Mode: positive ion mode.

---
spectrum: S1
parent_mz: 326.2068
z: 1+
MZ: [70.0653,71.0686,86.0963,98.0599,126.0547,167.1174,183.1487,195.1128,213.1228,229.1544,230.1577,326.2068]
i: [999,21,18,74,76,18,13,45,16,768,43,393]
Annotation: Composition C16H28N3O4+; not identified further. Class: Polypeptides. tR 4.4 min.
Annotated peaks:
70.0653 C4H8N+
98.0599 C5H8NO+
126.0547 C6H8NO2+
195.1128 C10H15N2O2+
229.1544 C11H21N2O3+
326.2068 C16H28N3O4+ precursor

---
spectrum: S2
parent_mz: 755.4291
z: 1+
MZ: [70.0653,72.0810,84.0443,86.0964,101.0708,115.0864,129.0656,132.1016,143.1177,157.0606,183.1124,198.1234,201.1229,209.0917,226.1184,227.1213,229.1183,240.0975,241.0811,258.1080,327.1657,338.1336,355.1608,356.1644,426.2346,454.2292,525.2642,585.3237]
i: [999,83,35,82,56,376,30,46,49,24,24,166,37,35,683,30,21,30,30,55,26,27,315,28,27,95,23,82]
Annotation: Likely formula C34H58N8O11 ([M+H]+, ion C34H59N8O11+). tR 4.3 min.
Annotated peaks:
70.0653 C4H8N+
72.0810 C4H10N+
86.0964 C5H12N+
101.0708 C4H9N2O+
115.0864 C5H11N2O+
132.1016 C6H14NO2+
143.1177 C7H15N2O+
198.1234 C9H16N3O2+
226.1184 C10H16N3O3+
258.1080 C10H16N3O5+
585.3237 C26H45N6O9+

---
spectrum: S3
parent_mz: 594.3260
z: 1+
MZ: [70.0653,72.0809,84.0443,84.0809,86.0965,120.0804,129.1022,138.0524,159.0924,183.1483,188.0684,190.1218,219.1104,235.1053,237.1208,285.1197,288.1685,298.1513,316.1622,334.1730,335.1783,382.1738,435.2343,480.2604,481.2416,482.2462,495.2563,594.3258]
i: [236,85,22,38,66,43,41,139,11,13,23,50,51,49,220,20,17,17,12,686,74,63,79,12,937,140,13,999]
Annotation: Likely formula C30H45N5O6 ([M+Na]+, ion C30H45N5NaO6+). Class: Polypeptides. tR 4.6 min.
Structure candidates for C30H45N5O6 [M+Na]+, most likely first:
CCC(C)C(NC(=O)C(Cc1ccccc1)NC(=O)C1CCCN1C(=O)C1CCCN1C(=O)C(N)C(C)C)C(=O)O (in silico) 9%
CC(C)CC(NC(=O)C(Cc1ccccc1)NC(=O)C1CCCN1C(=O)C1CCCN1C(=O)C(N)C(C)C)C(=O)O 8%
not listed 83%
Annotated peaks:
70.0653 C4H8N+
72.0809 C4H10N+
84.0809 C5H10N+
86.0965 C5H12N+
120.0804 C8H10N+
129.1022 C6H13N2O+
138.0524 C5H9NNaO2+
190.1218 C12H16NO+
219.1104 C10H16N2NaO2+
235.1053 C10H16N2NaO3+
237.1208 C10H18N2NaO3+
481.2416 C24H34N4NaO5+
594.3258 C30H45N5NaO6+ precursor

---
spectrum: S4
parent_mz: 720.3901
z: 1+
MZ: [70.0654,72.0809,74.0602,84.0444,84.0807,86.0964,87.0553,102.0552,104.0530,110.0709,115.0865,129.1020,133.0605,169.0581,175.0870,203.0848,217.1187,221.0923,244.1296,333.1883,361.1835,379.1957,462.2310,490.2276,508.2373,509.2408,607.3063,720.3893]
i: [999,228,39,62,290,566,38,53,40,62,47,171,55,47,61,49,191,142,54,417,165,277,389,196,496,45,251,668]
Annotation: Likely formula C32H55N7O10 ([M+Na]+, ion C32H55N7NaO10+). tR 4.2 min.
Annotated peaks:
70.0654 C4H8N+
72.0809 C4H10N+
84.0444 C4H6NO+
84.0807 C5H10N+
86.0964 C5H12N+
102.0552 C4H8NO2+
110.0709 C5H8N3+
115.0865 C5H11N2O+
129.1020 C6H13N2O+
133.0605 C4H9N2O3+
169.0581 C5H10N2NaO3+
175.0870 C10H11N2O+
203.0848 C16H11+
221.0923 C11H13N2O3+
720.3893 C32H55N7NaO10+ precursor

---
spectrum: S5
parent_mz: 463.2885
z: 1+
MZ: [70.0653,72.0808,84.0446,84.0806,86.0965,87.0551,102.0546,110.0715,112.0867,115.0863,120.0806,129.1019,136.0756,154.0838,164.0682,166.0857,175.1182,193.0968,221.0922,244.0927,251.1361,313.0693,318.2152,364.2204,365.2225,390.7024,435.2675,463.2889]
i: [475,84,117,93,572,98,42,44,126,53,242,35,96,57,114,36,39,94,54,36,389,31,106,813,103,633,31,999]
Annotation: Likely formula C22H40N4O5 ([M+Na]+, ion C22H40N4NaO5+). tR 4.2 min.
Annotated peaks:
70.0653 C4H8N+
72.0808 C4H10N+
84.0446 C4H6NO+
84.0806 C5H10N+
86.0965 C5H12N+
87.0551 C3H7N2O+
102.0546 C4H8NO2+
110.0715 C5H8N3+
112.0867 C5H10N3+
115.0863 C5H11N2O+
120.0806 C8H10N+
129.1019 C6H13N2O+
136.0756 C8H10NO+
154.0838 C6H13NNaO2+
164.0682 C7H11NNaO2+
166.0857 C9H12NO2+
175.1182 C6H15N4O2+
193.0968 C10H13N2O2+
221.0922 C11H13N2O3+
244.0927 C9H14N3O5+
318.2152 C16H29N3NaO2+
364.2204 C17H31N3NaO4+
463.2889 C22H40N4NaO5+ precursor

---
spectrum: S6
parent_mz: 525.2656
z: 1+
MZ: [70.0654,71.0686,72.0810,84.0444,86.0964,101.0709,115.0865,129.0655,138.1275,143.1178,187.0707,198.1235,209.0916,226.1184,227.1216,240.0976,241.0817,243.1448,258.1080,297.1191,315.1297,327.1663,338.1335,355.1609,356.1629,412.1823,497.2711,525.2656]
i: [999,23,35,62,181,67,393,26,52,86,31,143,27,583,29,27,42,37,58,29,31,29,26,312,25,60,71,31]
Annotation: Likely formula C23H36N6O8 ([M+H]+, ion C23H37N6O8+). Class: Carboxylic acids and derivatives. tR 4.3 min.
Structure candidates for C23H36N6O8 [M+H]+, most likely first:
CCC(C)C1NC(=O)CNC(=O)C(CCC(=O)O)NC(=O)C(CCC(N)=O)NC(=O)C2CCCN2C1=O (in silico) 10%
not listed 90%
Annotated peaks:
70.0654 C4H8N+
84.0444 C4H6NO+
86.0964 C5H12N+
101.0709 C4H9N2O+
115.0865 C5H11N2O+
138.1275 C9H16N+
143.1178 C7H15N2O+
198.1235 C9H16N3O2+
226.1184 C10H16N3O3+
241.0817 C10H13N2O5+
258.1080 C10H16N3O5+
355.1609 C15H23N4O6+
412.1823 C17H26N5O7+
497.2711 C22H37N6O7+
525.2656 C23H37N6O8+ precursor

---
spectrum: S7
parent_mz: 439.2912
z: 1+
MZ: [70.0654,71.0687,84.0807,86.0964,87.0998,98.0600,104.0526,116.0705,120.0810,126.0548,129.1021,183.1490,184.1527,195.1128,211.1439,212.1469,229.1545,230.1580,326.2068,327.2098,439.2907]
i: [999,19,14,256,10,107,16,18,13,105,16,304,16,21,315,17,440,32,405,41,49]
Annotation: Likely formula C22H38N4O5 ([M+H]+, ion C22H39N4O5+). Class: Polypeptides. tR 4.1 min.
Structure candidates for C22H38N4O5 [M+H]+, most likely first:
CC(C)CC(N)C(=O)N1CCCC1C(=O)N1CCCC1C(=O)NC(CC(C)C)C(=O)O 4%
CCC(C)C(NC(=O)C1CCCN1C(=O)C1CCCN1C(=O)C(N)CC(C)C)C(=O)O (in silico) 4%
CCC(C)C(N)C(=O)N1CCCC1C(=O)N1CCCC1C(=O)NC(C(=O)O)C(C)CC (in silico) 3%
CCC(C)C(N)C(=O)N1CCCC1C(=O)N1CCCC1C(=O)NC(CC(C)C)C(=O)O (in silico) 3%
not listed 86%
Annotated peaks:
70.0654 C4H8N+
86.0964 C5H12N+
98.0600 C5H8NO+
126.0548 C6H8NO2+
183.1490 C10H19N2O+
211.1439 C11H19N2O2+
229.1545 C11H21N2O3+
326.2068 C16H28N3O4+
439.2907 C22H39N4O5+ precursor

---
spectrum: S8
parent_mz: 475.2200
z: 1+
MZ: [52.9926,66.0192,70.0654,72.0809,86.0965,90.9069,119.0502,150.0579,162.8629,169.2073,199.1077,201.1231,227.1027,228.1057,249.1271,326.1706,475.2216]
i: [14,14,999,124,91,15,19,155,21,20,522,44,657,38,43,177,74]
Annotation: Likely formula C20H34N4O7S ([M+H]+, ion C20H35N4O7S+). Class: Polypeptides. tR 5.0 min.
Structure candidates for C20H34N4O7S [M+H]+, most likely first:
CSCCC(NC(=O)C(NC(=O)C(CCC(=O)O)NC(=O)C1CCCN1)C(C)C)C(=O)O (in silico) 21%
not listed 79%
Annotated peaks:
70.0654 C4H8N+
72.0809 C4H10N+
86.0965 C5H12N+
150.0579 C5H12NO2S+
199.1077 C9H15N2O3+
201.1231 C9H17N2O3+
227.1027 C10H15N2O4+
326.1706 C15H24N3O5+
475.2216 C20H35N4O7S+ precursor

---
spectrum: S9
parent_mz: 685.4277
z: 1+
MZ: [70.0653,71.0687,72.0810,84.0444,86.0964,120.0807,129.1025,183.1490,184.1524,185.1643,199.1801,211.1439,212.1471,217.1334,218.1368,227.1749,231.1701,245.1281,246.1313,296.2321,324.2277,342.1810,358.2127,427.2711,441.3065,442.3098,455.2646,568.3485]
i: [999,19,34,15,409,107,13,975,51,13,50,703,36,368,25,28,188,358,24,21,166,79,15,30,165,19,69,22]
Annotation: Likely formula C36H56N6O7 ([M+H]+, ion C36H57N6O7+). Class: Polypeptides. tR 4.9 min.
Structure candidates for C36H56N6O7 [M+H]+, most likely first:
CCC(C)C(NC(=O)C(NC(=O)C1CCCN1C(=O)C(Cc1ccccc1)NC(=O)C1CCCN1)C(C)CC)C(=O)NC(C(=O)O)C(C)C 30%
not listed 70%
Annotated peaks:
70.0653 C4H8N+
86.0964 C5H12N+
120.0807 C8H10N+
183.1490 C10H19N2O+
199.1801 C11H23N2O+
211.1439 C11H19N2O2+
217.1334 C13H17N2O+
231.1701 C11H23N2O3+
245.1281 C14H17N2O2+
324.2277 C17H30N3O3+
342.1810 C19H24N3O3+
441.3065 C22H41N4O5+
455.2646 C25H35N4O4+

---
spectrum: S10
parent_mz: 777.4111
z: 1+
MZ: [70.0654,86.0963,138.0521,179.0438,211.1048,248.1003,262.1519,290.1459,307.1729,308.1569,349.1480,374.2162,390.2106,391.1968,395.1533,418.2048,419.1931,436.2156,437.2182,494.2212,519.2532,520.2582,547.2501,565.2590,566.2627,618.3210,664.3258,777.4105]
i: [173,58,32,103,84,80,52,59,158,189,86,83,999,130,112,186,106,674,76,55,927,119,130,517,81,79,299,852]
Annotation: Likely formula C34H58N8O11 ([M+Na]+, ion C34H58N8NaO11+). tR 4.3 min.
Annotated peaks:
70.0654 C4H8N+
86.0963 C5H12N+
179.0438 C6H5N5O2+•
248.1003 C10H15N3NaO3+
290.1459 C10H20N5O5+
618.3210 C27H45N7NaO8+
664.3258 C28H47N7NaO10+
777.4105 C34H58N8NaO11+ precursor

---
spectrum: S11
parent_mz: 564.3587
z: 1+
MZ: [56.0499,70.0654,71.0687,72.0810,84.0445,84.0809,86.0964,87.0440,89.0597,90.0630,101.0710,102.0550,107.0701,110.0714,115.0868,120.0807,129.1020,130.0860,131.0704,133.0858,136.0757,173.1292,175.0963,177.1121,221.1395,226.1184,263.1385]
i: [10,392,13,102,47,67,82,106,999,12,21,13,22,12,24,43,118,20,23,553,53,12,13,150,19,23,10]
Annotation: Composition C24H54NO13+; not identified further. Class: Organooxygen compounds. tR 4.2 min.
Annotated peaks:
87.0440 C4H7O2+
89.0597 C4H9O2+
133.0858 C6H13O3+
177.1121 C8H17O4+

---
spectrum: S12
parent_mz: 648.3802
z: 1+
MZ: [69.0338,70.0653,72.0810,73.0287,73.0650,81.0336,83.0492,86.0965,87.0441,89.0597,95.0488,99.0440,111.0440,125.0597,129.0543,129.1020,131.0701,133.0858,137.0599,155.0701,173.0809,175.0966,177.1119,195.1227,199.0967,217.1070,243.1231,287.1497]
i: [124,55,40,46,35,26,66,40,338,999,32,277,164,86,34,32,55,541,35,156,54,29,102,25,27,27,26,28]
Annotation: Likely formula C28H54O15 ([M+NH4]+, ion C28H58NO15+). tR 4.2 min.
Structure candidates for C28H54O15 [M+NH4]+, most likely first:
OCCOCCOCCOCCOCCOCCOC1COC2C(OCCOCCOCCOCCOCCO)COC12 (in silico) 14%
not listed 86%
Annotated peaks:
69.0338 C4H5O+
73.0287 C3H5O2+
83.0492 C5H7O+
87.0441 C4H7O2+
89.0597 C4H9O2+
99.0440 C5H7O2+
111.0440 C6H7O2+
125.0597 C7H9O2+
131.0701 C6H11O3+
133.0858 C6H13O3+
155.0701 C8H11O3+
173.0809 C8H13O4+
177.1119 C8H17O4+

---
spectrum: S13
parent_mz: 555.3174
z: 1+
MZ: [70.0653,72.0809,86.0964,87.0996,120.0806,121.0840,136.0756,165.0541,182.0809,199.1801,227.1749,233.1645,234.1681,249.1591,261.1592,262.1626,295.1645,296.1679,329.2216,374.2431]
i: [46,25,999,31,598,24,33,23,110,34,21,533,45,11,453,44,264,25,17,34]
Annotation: Likely formula C30H42N4O6 ([M+H]+, ion C30H43N4O6+). Class: Polypeptides. tR 4.7 min.
Structure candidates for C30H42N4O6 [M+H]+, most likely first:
CC(C)CC(NC(=O)C(N)Cc1ccccc1)C(=O)NC(CC(C)C)C(=O)NC(Cc1ccc(O)cc1)C(=O)O (in silico) 7%
CCC(C)C(NC(=O)C(N)Cc1ccccc1)C(=O)NC(CC(C)C)C(=O)NC(Cc1ccc(O)cc1)C(=O)O (in silico) 4%
not listed 89%
Annotated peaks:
70.0653 C4H8N+
86.0964 C5H12N+
120.0806 C8H10N+
182.0809 C9H12NO3+
233.1645 C14H21N2O+
261.1592 C15H21N2O2+
295.1645 C15H23N2O4+

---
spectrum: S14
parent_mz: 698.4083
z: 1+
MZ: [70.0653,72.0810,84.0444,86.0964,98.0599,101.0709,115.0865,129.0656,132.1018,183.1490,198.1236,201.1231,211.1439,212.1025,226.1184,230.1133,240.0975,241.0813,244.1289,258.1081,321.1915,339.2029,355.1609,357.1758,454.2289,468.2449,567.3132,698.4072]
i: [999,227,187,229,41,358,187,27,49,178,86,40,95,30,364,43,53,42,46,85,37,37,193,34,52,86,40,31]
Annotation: Likely formula C32H55N7O10 ([M+H]+, ion C32H56N7O10+). Class: Carboxylic acids and derivatives. tR 4.2 min.
Annotated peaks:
70.0653 C4H8N+
72.0810 C4H10N+
84.0444 C4H6NO+
86.0964 C5H12N+
98.0599 C5H8NO+
101.0709 C4H9N2O+
115.0865 C5H11N2O+
132.1018 C6H14NO2+
183.1490 C10H19N2O+
198.1236 C9H16N3O2+
211.1439 C11H19N2O2+
226.1184 C10H16N3O3+
230.1133 C9H16N3O4+
240.0975 C10H14N3O4+
241.0813 C10H13N2O5+
244.1289 C10H18N3O4+
258.1081 C10H16N3O5+
454.2289 C20H32N5O7+
468.2449 C21H34N5O7+
567.3132 C26H43N6O8+
698.4072 C32H56N7O10+ precursor

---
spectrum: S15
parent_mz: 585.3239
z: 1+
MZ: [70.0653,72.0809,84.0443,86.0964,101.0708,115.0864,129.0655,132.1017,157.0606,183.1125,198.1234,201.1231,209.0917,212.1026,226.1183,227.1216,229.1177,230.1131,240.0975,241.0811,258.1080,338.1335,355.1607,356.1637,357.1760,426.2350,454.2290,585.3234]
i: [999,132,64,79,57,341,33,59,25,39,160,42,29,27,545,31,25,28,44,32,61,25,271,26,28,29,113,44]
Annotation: Likely formula C26H44N6O9 ([M+H]+, ion C26H45N6O9+). tR 4.3 min.
Annotated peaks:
70.0653 C4H8N+
72.0809 C4H10N+
84.0443 C4H6NO+
86.0964 C5H12N+
101.0708 C4H9N2O+
115.0864 C5H11N2O+
132.1017 C6H14NO2+
198.1234 C9H16N3O2+
201.1231 C9H17N2O3+
226.1183 C10H16N3O3+
240.0975 C10H14N3O4+
258.1080 C10H16N3O5+
355.1607 C15H23N4O6+
454.2290 C20H32N5O7+
585.3234 C26H45N6O9+ precursor

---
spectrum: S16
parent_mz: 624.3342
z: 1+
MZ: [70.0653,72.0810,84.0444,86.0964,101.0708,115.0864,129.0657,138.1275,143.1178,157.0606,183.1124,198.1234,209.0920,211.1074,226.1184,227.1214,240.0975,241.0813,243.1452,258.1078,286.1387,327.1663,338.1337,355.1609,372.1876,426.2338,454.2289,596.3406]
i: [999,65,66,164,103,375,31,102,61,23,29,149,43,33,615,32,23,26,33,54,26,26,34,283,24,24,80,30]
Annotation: Likely formula C28H45N7O9 ([M+H]+, ion C28H46N7O9+). Class: Carboxylic acids and derivatives. tR 4.3 min.
Structure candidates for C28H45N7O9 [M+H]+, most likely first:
CCC(C)C1NC(=O)CNC(=O)C(C(C)C)NC(=O)C(CCC(=O)O)NC(=O)C(CCC(N)=O)NC(=O)C2CCCN2C1=O (in silico) 12%
not listed 88%
Annotated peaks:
70.0653 C4H8N+
72.0810 C4H10N+
84.0444 C4H6NO+
86.0964 C5H12N+
101.0708 C4H9N2O+
115.0864 C5H11N2O+
138.1275 C9H16N+
143.1178 C7H15N2O+
198.1234 C9H16N3O2+
209.0920 C10H13N2O3+
226.1184 C10H16N3O3+
258.1078 C10H16N3O5+
355.1609 C15H23N4O6+
454.2289 C20H32N5O7+

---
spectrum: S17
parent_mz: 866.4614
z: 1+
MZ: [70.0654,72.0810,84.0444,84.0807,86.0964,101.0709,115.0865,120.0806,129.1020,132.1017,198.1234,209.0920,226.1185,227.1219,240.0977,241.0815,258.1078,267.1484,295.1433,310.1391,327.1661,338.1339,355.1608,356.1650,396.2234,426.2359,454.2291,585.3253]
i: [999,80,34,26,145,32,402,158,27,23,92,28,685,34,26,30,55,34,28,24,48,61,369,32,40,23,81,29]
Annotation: Composition C39H64N9O13+; not identified further. Class: Polypeptides. tR 4.6 min.
Annotated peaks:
70.0654 C4H8N+
72.0810 C4H10N+
86.0964 C5H12N+
115.0865 C5H11N2O+
120.0806 C8H10N+
198.1234 C9H16N3O2+
226.1185 C10H16N3O3+
258.1078 C10H16N3O5+
338.1339 C15H20N3O6+

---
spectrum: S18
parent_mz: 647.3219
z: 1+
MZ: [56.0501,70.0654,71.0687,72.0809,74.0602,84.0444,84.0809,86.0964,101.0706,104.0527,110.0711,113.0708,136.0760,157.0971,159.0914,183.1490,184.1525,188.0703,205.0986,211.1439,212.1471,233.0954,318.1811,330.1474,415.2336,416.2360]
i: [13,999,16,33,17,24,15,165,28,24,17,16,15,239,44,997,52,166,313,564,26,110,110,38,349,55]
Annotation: Likely formula C31H46N6O7S ([M+H]+, ion C31H47N6O7S+). tR 4.7 min.
Annotated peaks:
70.0654 C4H8N+
86.0964 C5H12N+
157.0971 C7H13N2O2+
159.0914 C10H11N2+
183.1490 C10H19N2O+
188.0703 C11H10NO2+
211.1439 C11H19N2O2+
318.1811 C17H24N3O3+

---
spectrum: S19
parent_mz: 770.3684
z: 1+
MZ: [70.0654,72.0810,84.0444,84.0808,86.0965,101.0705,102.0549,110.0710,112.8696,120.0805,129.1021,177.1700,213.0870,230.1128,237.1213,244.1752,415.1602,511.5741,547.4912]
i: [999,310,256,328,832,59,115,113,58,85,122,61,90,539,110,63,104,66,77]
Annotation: Likely formula C35H53N7O11 ([M+Na]+, ion C35H53N7NaO11+). Class: Carboxylic acids and derivatives. This ion alone may not settle the call. tR 4.1 min.
Annotated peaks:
70.0654 C4H8N+
72.0810 C4H10N+
84.0444 C4H6NO+
84.0808 C5H10N+
86.0965 C5H12N+
101.0705 C4H9N2O+
102.0549 C4H8NO2+
110.0710 C5H8N3+
120.0805 C8H10N+
129.1021 C6H13N2O+
177.1700 C7H21N4O+
213.0870 C9H13N2O4+
237.1213 C10H18N2NaO3+
244.1752 C8H23N5NaO2+

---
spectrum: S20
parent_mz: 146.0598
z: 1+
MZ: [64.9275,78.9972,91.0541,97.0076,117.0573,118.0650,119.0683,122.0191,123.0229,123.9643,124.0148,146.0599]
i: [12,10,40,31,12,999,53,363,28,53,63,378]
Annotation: Composition C9H8NO+; not identified further. Class: Indoles and derivatives. tR 4.3 min.
Annotated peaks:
91.0541 C7H7+
118.0650 C8H8N+
146.0599 C9H8NO+ precursor

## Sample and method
Sample origin: Escherichia coli
Instrument: Q Exactive
Preparation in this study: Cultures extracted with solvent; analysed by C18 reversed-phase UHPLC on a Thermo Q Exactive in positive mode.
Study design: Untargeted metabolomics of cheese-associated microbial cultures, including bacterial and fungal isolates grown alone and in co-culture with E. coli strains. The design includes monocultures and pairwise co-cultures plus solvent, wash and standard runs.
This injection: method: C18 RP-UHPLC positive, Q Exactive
Data set: cheese cultures - Jan 2018
